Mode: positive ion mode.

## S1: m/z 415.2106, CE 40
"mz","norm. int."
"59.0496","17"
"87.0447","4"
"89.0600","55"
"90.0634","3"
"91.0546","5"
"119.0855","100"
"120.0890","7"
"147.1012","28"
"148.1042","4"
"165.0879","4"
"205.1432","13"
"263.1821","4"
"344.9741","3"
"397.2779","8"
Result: Composition C24H31O6+; not identified further. Estimated probability 0.94. Elutes at 7.2 min.
Peak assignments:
59.0496 C3H7O+
87.0447 C4H7O2+
91.0546 C7H7+
119.0855 C9H11+
147.1012 C7H15O3+
205.1432 C10H21O4+

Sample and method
Organism: Homo sapiens
Acquired on: Thermo Q Exactive HF-X Orbitrap
Strain: SNU-668 Erastin-resistant
Genotype: non-targeting control shRNA
Method: positive ion mode
Material: gastric cancer cells
This injection: chromatography: Reversed phase; ACQUITY UPLC HSS T3 (100 x 2.1 mm, 1.8 µm); sample source: NC3
Data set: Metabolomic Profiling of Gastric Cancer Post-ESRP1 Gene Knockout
